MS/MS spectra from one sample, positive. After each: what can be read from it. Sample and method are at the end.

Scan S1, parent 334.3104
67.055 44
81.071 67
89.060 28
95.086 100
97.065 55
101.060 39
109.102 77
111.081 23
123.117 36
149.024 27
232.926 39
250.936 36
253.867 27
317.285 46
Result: The ion is C22H40NO+. Eluted at 1304 s. CE 30.
Peak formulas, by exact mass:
317.285: C22H37O+ (loss of NH3)
123.117: C9H15+
111.081: C7H11O+
109.102: C8H13+
97.065: C6H9O+
95.086: C7H11+
81.071: C6H9+
67.055: C5H7+

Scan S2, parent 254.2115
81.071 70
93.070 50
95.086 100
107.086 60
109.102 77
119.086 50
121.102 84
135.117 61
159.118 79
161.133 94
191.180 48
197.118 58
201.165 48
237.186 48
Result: The ion is C15H28NO2+. Eluted at 1229 s. CE 30.
Peak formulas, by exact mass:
237.186: C15H25O2+ (loss of NH3)
201.165: C15H21+ (loss of 2 H2O + NH3)
191.180: C14H23+ (loss of CH5NO2)
161.133: C12H17+ (loss of C3H11NO2)
159.118: C12H15+ (loss of C3H13NO2)
135.117: C10H15+
121.102: C9H13+
119.086: C9H11+
109.102: C8H13+
107.086: C8H11+
95.086: C7H11+
93.070: C7H9+
81.071: C6H9+

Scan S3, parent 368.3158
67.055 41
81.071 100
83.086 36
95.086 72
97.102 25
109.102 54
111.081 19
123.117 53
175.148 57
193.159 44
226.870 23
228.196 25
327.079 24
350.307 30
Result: The ion is C22H42NO3+. Eluted at 1252 s. CE 30.
Peak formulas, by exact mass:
350.307: C22H40NO2+ (loss of H2O)
228.196: C13H26NO2+
193.159: C13H21O+
175.148: C13H19+
123.117: C9H15+
111.081: C7H11O+
109.102: C8H13+
97.102: C7H13+
95.086: C7H11+
83.086: C6H11+
81.071: C6H9+
67.055: C5H7+

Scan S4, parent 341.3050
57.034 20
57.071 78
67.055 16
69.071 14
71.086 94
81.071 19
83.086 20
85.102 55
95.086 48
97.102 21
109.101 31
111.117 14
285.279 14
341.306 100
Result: Lipid MG 18:0 (C21H42O4, [M+H-H2O]+); chains and positions are not fixed. Eluted at 1329 s. CE 30.
Peak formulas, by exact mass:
341.306: C21H41O3+ (precursor)
285.279: C18H37O2+ (loss of C3H4O)
111.117: C8H15+
109.101: C8H13+
97.102: C7H13+
95.086: C7H11+
85.102: C6H13+
83.086: C6H11+
81.071: C6H9+
71.086: C5H11+
69.071: C5H9+
67.055: C5H7+
57.071: C4H9+
57.034: C3H5O+

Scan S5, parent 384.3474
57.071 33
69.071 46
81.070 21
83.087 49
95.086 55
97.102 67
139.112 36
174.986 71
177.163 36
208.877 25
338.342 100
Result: C23H46NO3+; most likely C23H45NO3 as [M+H]+. No structure assigned. Eluted at 1217 s. CE 30.
Peak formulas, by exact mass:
338.342: C22H44NO+ (loss of CH2O2)
177.163: C13H21+
139.112: C9H15O+
97.102: C7H13+
95.086: C7H11+
83.087: C6H11+
81.070: C6H9+
69.071: C5H9+
57.071: C4H9+

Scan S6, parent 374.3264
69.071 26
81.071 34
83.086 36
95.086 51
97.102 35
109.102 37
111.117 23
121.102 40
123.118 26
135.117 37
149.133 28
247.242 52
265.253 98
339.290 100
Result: The ion is C21H44NO4+. Class: Glycerolipids. Eluted at 1195 s. CE 30.
Peak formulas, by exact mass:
339.290: C21H39O3+ (loss of H2O + NH3)
265.253: C18H33O+
247.242: C18H31+
149.133: C11H17+
135.117: C10H15+
123.118: C9H15+
121.102: C9H13+
111.117: C8H15+
109.102: C8H13+
97.102: C7H13+
95.086: C7H11+
83.086: C6H11+
81.071: C6H9+
69.071: C5H9+

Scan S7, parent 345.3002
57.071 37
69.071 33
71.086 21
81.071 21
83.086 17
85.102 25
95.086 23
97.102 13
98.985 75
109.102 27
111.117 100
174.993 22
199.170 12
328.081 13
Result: C20H41O4+; most likely C20H40O4 as [M+H]+. No structure assigned. Eluted at 1243 s. CE 30.
Peak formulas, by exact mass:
199.170: C12H23O2+
111.117: C8H15+
109.102: C8H13+
97.102: C7H13+
95.086: C7H11+
85.102: C6H13+
83.086: C6H11+
81.071: C6H9+
71.086: C5H11+
69.071: C5H9+
57.071: C4H9+

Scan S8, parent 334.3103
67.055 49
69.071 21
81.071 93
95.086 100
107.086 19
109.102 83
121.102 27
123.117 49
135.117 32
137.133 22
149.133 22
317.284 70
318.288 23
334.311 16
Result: The ion is C22H40NO+. Class: Fatty Acyls. Eluted at 1243 s. CE 30.
Peak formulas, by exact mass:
334.311: C22H40NO+ (precursor)
317.284: C22H37O+ (loss of NH3)
149.133: C11H17+
137.133: C10H17+
135.117: C10H15+
123.117: C9H15+
121.102: C9H13+
109.102: C8H13+
107.086: C8H11+
95.086: C7H11+
81.071: C6H9+
69.071: C5H9+
67.055: C5H7+

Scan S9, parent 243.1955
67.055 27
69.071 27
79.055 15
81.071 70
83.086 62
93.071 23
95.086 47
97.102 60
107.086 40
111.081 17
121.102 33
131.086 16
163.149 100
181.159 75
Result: The ion is C14H27O3+. Eluted at 1252 s. CE 30.
Peak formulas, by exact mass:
181.159: C12H21O+ (loss of C2H6O2)
163.149: C12H19+ (loss of C2H8O3)
131.086: C10H11+
121.102: C9H13+
111.081: C7H11O+
107.086: C8H11+
97.102: C7H13+
95.086: C7H11+
93.071: C7H9+
83.086: C6H11+
81.071: C6H9+
79.055: C6H7+
69.071: C5H9+
67.055: C5H7+

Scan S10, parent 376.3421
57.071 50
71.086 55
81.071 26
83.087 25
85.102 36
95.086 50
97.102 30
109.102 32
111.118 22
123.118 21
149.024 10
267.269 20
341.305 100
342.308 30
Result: Lipid MG 18:0 (C21H42O4, [M+NH4]+); chains and positions are not fixed. Eluted at 1332 s. CE 30.
Peak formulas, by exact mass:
341.305: C21H41O3+ (loss of H2O + NH3)
267.269: C18H35O+
123.118: C9H15+
111.118: C8H15+
109.102: C8H13+
97.102: C7H13+
95.086: C7H11+
85.102: C6H13+
83.087: C6H11+
81.071: C6H9+
71.086: C5H11+
57.071: C4H9+

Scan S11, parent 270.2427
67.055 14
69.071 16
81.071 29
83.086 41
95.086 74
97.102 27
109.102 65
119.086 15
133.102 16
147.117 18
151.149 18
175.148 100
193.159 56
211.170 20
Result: The ion is C16H32NO2+. Eluted at 1254 s. CE 30.
Peak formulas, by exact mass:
211.170: C13H23O2+ (loss of C3H9N)
193.159: C13H21O+ (loss of C3H11NO)
175.148: C13H19+ (loss of C3H13NO2)
151.149: C11H19+
147.117: C11H15+
133.102: C10H13+
119.086: C9H11+
109.102: C8H13+
97.102: C7H13+
95.086: C7H11+
83.086: C6H11+
81.071: C6H9+
69.071: C5H9+
67.055: C5H7+

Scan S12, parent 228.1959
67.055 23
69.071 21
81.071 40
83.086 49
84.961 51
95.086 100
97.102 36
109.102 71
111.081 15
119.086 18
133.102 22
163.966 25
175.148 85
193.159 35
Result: The ion is C13H26NO2+. Class: Fatty Acyls. Eluted at 1260 s. CE 30.
Peak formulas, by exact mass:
193.159: C13H21O+ (loss of H2O + NH3)
175.148: C13H19+ (loss of 2 H2O + NH3)
133.102: C10H13+ (loss of C3H13NO2)
119.086: C9H11+
111.081: C7H11O+
109.102: C8H13+
97.102: C7H13+
95.086: C7H11+
83.086: C6H11+
81.071: C6H9+
69.071: C5H9+
67.055: C5H7+

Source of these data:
Study organism: Reticulitermes speratus
Acquired on: Q Exactive
Run details: organism: Reticulitermes speratus; tissue: Queen food; isolate: QF_MT552
Repository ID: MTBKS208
